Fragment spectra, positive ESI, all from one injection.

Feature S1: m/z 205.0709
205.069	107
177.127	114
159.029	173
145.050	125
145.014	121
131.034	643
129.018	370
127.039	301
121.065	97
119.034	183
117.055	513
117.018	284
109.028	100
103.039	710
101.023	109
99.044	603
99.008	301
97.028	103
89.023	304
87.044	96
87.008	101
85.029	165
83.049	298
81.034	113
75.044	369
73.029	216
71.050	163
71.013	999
Ion formula C8H13O6+; adduct and structure open. Retention time: 218 s.
Peak assignments: 71.013: C3H3O2+ (C5H10O4 lost); 71.050: C4H7O+ (C4H6O5 lost); 73.029: C3H5O2+ (C5H8O4 lost); 75.044: C3H7O2+ (C5H6O4 lost); 81.034: C5H5O+ (C3H8O5 lost); 83.049: C5H7O+ (C3H6O5 lost); 85.029: C4H5O2+ (C4H8O4 lost); 87.008: C3H3O3+ (C5H10O3 lost); 87.044: C4H7O2+ (C4H6O4 lost); 89.023: C3H5O3+ (C5H8O3 lost); 97.028: C5H5O2+ (C3H8O4 lost); 99.008: C4H3O3+ (C4H10O3 lost); 99.044: C5H7O2+ (C3H6O4 lost); 101.023: C4H5O3+ (C4H8O3 lost); 103.039: C4H7O3+ (C4H6O3 lost); 109.028: C6H5O2+ (C2H8O4 lost); 117.018: C4H5O4+ (C4H8O2 lost); 117.055: C5H9O3+ (C3H4O3 lost); 119.034: C4H7O4+ (C4H6O2 lost); 127.039: C6H7O3+ (C2H6O3 lost); 129.018: C5H5O4+ (C3H8O2 lost); 131.034: C5H7O4+ (C3H6O2 lost); 145.014: C5H5O5+ (C3H8O lost); 145.050: C6H9O4+ (C2H4O2 lost); 159.029: C6H7O5+ (C2H6O lost); 205.069: precursor

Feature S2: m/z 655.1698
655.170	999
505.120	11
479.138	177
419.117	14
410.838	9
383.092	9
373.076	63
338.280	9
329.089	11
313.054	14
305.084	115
C23H36NaO20+; most likely C23H36O20 as [M+Na]+. No structure assigned. Class: Organooxygen compounds. Retention time: 176 s.
Peak assignments: 305.084: C10H18NaO9+; 313.054: C11H14NaO9+; 329.089: C14H17O9+; 479.138: C17H28NaO14+ (C6H8O6 lost); 505.120: C20H25O15+ (C3H11NaO5 lost); 655.170: precursor

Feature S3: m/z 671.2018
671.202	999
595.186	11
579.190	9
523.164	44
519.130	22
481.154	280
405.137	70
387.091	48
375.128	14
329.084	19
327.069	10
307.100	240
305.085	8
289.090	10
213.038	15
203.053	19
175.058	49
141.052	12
C24H40NaO20+; most likely C24H40O20 as [M+Na]+. No structure assigned. Class: Organooxygen compounds. Retention time: 288 s.
Peak assignments: 141.052: C5H10NaO3+; 175.058: C5H12NaO5+; 203.053: C6H12NaO6+; 213.038: C7H10NaO6+; 307.100: C10H20NaO9+; 329.084: C12H18NaO9+; 387.091: C14H20NaO11+; 405.137: C15H26NaO11+; 519.130: C19H28NaO15+ (C5H12O5 lost); 523.164: C19H32NaO15+ (C5H8O5 lost); 671.202: precursor

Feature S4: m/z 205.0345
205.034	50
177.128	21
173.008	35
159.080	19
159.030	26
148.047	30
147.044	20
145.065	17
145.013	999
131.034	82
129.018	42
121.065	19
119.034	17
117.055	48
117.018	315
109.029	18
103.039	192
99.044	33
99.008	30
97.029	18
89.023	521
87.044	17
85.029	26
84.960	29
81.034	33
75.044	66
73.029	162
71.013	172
Tentative composition C7H9O7+. Retention time: 259 s.
Peak assignments: 71.013: C3H3O2+ (C4H6O5 lost); 73.029: C3H5O2+ (C4H4O5 lost); 75.044: C3H7O2+ (C4H2O5 lost); 89.023: C3H5O3+ (C4H4O4 lost); 103.039: C4H7O3+ (C3H2O4 lost); 117.018: C4H5O4+ (C3H4O3 lost); 117.055: C5H9O3+ (C2O4 lost); 129.018: C5H5O4+ (C2H4O3 lost); 131.034: C5H7O4+ (C2H2O3 lost); 145.013: C5H5O5+ (C2H4O2 lost); 205.034: precursor

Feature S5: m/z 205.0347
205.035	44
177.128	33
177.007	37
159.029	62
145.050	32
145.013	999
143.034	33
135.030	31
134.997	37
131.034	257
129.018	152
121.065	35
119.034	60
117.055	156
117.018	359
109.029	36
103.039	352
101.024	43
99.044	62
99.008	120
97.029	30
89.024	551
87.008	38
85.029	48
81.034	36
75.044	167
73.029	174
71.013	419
Tentative composition C7H9O7+. Retention time: 232 s.
Peak assignments: 71.013: C3H3O2+ (C4H6O5 lost); 73.029: C3H5O2+ (C4H4O5 lost); 75.044: C3H7O2+ (C4H2O5 lost); 85.029: C4H5O2+ (C3H4O5 lost); 89.024: C3H5O3+ (C4H4O4 lost); 99.008: C4H3O3+ (C3H6O4 lost); 99.044: C5H7O2+ (C2H2O5 lost); 101.024: C4H5O3+ (C3H4O4 lost); 103.039: C4H7O3+ (C3H2O4 lost); 117.018: C4H5O4+ (C3H4O3 lost); 117.055: C5H9O3+ (C2O4 lost); 119.034: C4H7O4+ (C3H2O3 lost); 129.018: C5H5O4+ (C2H4O3 lost); 131.034: C5H7O4+ (C2H2O3 lost); 145.013: C5H5O5+ (C2H4O2 lost); 159.029: C6H7O5+ (CH2O2 lost); 205.035: precursor

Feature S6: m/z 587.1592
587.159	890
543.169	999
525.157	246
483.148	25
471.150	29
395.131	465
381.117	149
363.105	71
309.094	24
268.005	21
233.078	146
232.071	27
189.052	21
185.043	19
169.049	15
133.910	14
C23H32NaO16+; most likely C23H32O16 as [M+Na]+. No structure assigned. Retention time: 265 s.
Peak assignments: 233.078: C11H14NaO4+; 363.105: C16H20NaO8+; 395.131: C17H24NaO9+ (C6H8O7 lost); 525.157: C22H30NaO13+ (CH2O3 lost); 543.169: C22H32NaO14+ (CO2 lost); 587.159: precursor

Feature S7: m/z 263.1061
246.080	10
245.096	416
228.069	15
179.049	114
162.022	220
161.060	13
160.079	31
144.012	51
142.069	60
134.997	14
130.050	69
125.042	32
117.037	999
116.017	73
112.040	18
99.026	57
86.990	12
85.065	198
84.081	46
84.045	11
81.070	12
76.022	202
C10H19N2O4S+; most likely C10H18N2O4S as [M+H]+. No structure assigned. Class: Carboxylic acids and derivatives. Retention time: 239 s.
Peak assignments: 76.022: C2H6NS+ (C8H13NO4 lost); 84.081: C5H10N+ (C5H9NO4S lost); 85.065: C5H9O+ (C5H10N2O3S lost); 99.026: C5H7S+ (C5H12N2O4 lost); 116.017: C4H6NOS+ (C6H13NO3 lost); 117.037: C5H9OS+ (C5H10N2O3 lost); 130.050: C5H8NO3+ (C5H11NOS lost); 142.069: C7H12NS+ (C3H7NO4 lost); 144.012: C5H6NO2S+ (C5H13NO2 lost); 162.022: C5H8NO3S+ (C5H11NO lost); 179.049: C5H11N2O3S+ (C5H8O lost); 245.096: C10H17N2O3S+ (H2O lost)

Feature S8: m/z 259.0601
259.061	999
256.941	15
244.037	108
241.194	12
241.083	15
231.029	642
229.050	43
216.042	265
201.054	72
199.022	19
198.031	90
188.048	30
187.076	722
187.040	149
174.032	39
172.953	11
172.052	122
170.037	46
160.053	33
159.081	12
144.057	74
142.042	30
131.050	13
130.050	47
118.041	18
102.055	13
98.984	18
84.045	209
Ion formula C14H11O5+; adduct and structure open. Retention time: 266 s.
Peak assignments: 144.057: C10H8O+•; 172.052: C11H8O2+•; 187.040: C11H7O3+ (C3H4O2 lost); 187.076: C12H11O2+ (C2O3 lost); 201.054: C12H9O3+ (C2H2O2 lost); 216.042: C12H8O4+•; 229.050: C13H9O4+ (CH2O lost); 231.029: C12H7O5+ (C2H4 lost); 244.037: C13H8O5+•; 259.061: precursor

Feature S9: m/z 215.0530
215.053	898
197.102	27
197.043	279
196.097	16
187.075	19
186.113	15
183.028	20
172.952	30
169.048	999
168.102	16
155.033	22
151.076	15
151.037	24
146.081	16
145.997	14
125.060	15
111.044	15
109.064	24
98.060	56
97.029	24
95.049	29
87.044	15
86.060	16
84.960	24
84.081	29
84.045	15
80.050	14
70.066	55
C7H12NaO6+; most likely C7H12O6 as [M+Na]+. No structure assigned. Retention time: 309 s.
Peak assignments: 169.048: C6H10NaO4+ (CH2O2 lost); 197.043: C7H10NaO5+ (H2O lost); 215.053: precursor

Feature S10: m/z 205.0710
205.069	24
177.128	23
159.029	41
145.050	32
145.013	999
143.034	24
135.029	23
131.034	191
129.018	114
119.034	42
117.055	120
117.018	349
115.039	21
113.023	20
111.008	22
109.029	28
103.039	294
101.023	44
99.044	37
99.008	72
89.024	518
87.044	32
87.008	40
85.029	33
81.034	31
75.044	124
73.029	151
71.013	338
Ion formula C8H13O6+; adduct and structure open. Retention time: 238 s.
Peak assignments: 71.013: C3H3O2+ (C5H10O4 lost); 73.029: C3H5O2+ (C5H8O4 lost); 75.044: C3H7O2+ (C5H6O4 lost); 89.024: C3H5O3+ (C5H8O3 lost); 99.008: C4H3O3+ (C4H10O3 lost); 101.023: C4H5O3+ (C4H8O3 lost); 103.039: C4H7O3+ (C4H6O3 lost); 117.018: C4H5O4+ (C4H8O2 lost); 117.055: C5H9O3+ (C3H4O3 lost); 119.034: C4H7O4+ (C4H6O2 lost); 129.018: C5H5O4+ (C3H8O2 lost); 131.034: C5H7O4+ (C3H6O2 lost); 145.013: C5H5O5+ (C3H8O lost); 159.029: C6H7O5+ (C2H6O lost); 205.069: precursor

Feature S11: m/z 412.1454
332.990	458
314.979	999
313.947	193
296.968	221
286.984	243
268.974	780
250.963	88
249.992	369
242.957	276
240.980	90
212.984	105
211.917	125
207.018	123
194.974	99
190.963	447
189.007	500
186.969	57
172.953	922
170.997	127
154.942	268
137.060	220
Unknown. Retention time: 256 s.

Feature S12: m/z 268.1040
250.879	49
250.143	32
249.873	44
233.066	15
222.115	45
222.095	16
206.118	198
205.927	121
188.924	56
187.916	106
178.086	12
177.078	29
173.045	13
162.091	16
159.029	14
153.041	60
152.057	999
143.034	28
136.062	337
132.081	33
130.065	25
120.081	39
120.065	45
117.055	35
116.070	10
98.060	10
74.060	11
C10H14N5O4+; most likely C10H13N5O4 as [M+H]+. No structure assigned. Retention time: 250 s.
Peak assignments: 120.065: C4H10NO3+ (C6H4N4O lost); 136.062: C5H6N5+ (C5H8O4 lost); 152.057: C5H6N5O+ (C5H8O3 lost); 153.041: C5H5N4O2+ (C5H9NO2 lost)
Chance of each structure for C10H13N5O4 [M+H]+: 2'-Deoxyguanosine, N=c1nc(O)c2ncn(C3CC(O)C(CO)O3)c2[nH]1: 9%; Nc1nc(=O)c2ncn(C3OC(CO)CC3O)c2[nH]1: 4%; something else: 87%

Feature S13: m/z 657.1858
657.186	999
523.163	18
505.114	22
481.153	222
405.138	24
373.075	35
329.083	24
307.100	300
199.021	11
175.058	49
C23H38NaO20+; most likely C23H38O20 as [M+Na]+. No structure assigned. Retention time: 198 s.
Peak assignments: 175.058: C5H12NaO5+; 307.100: C10H20NaO9+; 329.083: C12H18NaO9+; 373.075: C13H18NaO11+; 481.153: C17H30NaO14+ (C6H8O6 lost); 523.163: C19H32NaO15+ (C4H6O5 lost); 657.186: precursor

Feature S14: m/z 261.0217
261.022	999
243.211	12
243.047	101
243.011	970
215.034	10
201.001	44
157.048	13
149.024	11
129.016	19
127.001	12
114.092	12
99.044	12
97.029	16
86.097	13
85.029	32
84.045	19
C7H10NaO9+; most likely C7H10O9 as [M+Na]+. No structure assigned. Retention time: 198 s.
Peak assignments: 201.001: C5H6NaO7+ (C2H4O2 lost); 243.011: C7H8NaO8+ (H2O lost); 261.022: precursor

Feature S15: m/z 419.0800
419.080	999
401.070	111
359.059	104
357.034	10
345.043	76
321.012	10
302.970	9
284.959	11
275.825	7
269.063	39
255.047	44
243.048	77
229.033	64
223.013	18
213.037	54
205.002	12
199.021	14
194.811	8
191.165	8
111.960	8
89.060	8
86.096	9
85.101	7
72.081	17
C14H20NaO13+; most likely C14H20O13 as [M+Na]+. No structure assigned. Retention time: 172 s.
Peak assignments: 85.101: C6H13+; 89.060: C4H9O2+; 199.021: C6H8NaO6+; 213.037: C7H10NaO6+; 229.033: C7H10NaO7+ (C7H10O6 lost); 243.048: C8H12NaO7+ (C6H8O6 lost); 255.047: C9H12NaO7+ (C5H8O6 lost); 269.063: C10H14NaO7+ (C4H6O6 lost); 345.043: C11H14NaO11+ (C3H6O2 lost); 359.059: C12H16NaO11+ (C2H4O2 lost); 401.070: C14H18NaO12+ (H2O lost); 419.080: precursor

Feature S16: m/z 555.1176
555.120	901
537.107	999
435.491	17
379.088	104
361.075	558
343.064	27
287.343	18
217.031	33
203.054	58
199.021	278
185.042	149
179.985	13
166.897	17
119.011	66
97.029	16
C18H28NaO18+; most likely C18H28O18 as [M+Na]+. No structure assigned. Class: Organooxygen compounds. Retention time: 303 s.
Peak assignments: 119.011: C5H4NaO2+; 185.042: C6H10NaO5+; 199.021: C6H8NaO6+; 203.054: C6H12NaO6+; 361.075: C12H18NaO11+ (C6H10O7 lost); 379.088: C14H19O12+ (C4H9NaO6 lost); 537.107: C18H26NaO17+ (H2O lost); 555.120: precursor

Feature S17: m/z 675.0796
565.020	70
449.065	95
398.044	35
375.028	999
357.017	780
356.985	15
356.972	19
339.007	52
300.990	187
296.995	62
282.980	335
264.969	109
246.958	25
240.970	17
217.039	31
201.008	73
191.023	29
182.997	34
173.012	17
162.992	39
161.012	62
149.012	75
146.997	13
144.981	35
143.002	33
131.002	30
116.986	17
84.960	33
Unknown. Retention time: 302 s.

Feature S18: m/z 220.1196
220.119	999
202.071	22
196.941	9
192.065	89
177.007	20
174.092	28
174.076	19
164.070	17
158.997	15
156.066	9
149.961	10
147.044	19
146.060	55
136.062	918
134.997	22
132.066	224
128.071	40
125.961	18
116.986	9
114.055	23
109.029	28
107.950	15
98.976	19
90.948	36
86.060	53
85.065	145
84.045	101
C10H14N5O+; most likely C10H13N5O as [M+H]+. No structure assigned. Retention time: 219 s.
Peak assignments: 84.045: C4H6NO+ (C6H8N4 lost); 85.065: C5H9O+ (C5H5N5 lost); 86.060: C4H8NO+ (C6H6N4 lost); 136.062: C5H6N5+ (C5H8O lost); 220.119: precursor
Chance of each structure for C10H13N5O [M+H]+: Zeatin, CC(=CCNc1nc[nH]c2ncnc1-2)CO: 10%; 5-(7H-purin-6-ylamino)pentan-2-one, CC(=O)CCCNc1ncnc2nc[nH]c12: 4%; something else: 86%

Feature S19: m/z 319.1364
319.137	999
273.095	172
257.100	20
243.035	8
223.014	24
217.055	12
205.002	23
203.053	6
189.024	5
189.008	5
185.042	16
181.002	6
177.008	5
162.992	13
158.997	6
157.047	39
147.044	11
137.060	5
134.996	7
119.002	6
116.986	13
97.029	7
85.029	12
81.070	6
C12H24NaO8+; most likely C12H24O8 as [M+Na]+. No structure assigned. Retention time: 164 s.
Peak assignments: 85.029: C4H5O2+; 97.029: C5H5O2+; 147.044: C9H7O2+ (C3H17NaO6 lost); 157.047: C5H10NaO4+ (C7H14O4 lost); 185.042: C6H10NaO5+ (C6H14O3 lost); 257.100: C10H18NaO6+ (C2H6O2 lost); 273.095: C10H18NaO7+ (C2H6O lost); 319.137: precursor

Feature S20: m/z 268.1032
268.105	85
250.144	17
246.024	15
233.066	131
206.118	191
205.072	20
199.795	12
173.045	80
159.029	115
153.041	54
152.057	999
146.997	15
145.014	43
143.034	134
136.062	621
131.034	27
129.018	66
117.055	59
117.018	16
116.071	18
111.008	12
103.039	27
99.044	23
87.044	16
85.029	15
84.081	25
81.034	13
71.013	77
C10H14N5O4+; most likely C10H13N5O4 as [M+H]+. No structure assigned. Retention time: 224 s.
Peak assignments: 71.013: C3H3O2+ (C7H11N5O2 lost); 117.055: C5H9O3+ (C5H5N5O lost); 129.018: C5H5O4+ (C5H9N5 lost); 136.062: C5H6N5+ (C5H8O4 lost); 143.034: C6H7O4+ (C4H7N5 lost); 152.057: C5H6N5O+ (C5H8O3 lost); 153.041: C5H5N4O2+ (C5H9NO2 lost); 173.045: C8H5N4O+ (C2H9NO3 lost); 233.066: C10H9N4O3+ (H2O + NH3 lost); 268.105: precursor
Chance of each structure for C10H13N5O4 [M+H]+: 2'-Deoxyguanosine, N=c1nc(O)c2ncn(C3CC(O)C(CO)O3)c2[nH]1: 10%; Nc1nc(=O)c2ncn(C3OC(CO)CC3O)c2[nH]1: 4%; something else: 86%

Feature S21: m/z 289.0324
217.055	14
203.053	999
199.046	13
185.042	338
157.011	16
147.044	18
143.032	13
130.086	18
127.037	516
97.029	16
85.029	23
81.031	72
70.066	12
Not annotated. Retention time: 229 s.

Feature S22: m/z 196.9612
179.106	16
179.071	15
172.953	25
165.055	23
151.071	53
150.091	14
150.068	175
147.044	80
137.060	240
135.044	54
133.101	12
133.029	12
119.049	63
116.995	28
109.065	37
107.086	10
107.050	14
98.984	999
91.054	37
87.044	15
No confident match or formula. Retention time: 243 s.

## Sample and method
Study organism: Solanum lycopersicum
Mass spectrometer: Q Exactive
Run details: extract: methanol-water (1:1); method: Scherzo column, positive ESI, Q Exactive
Title: Tomato Endophyte Positive Mode
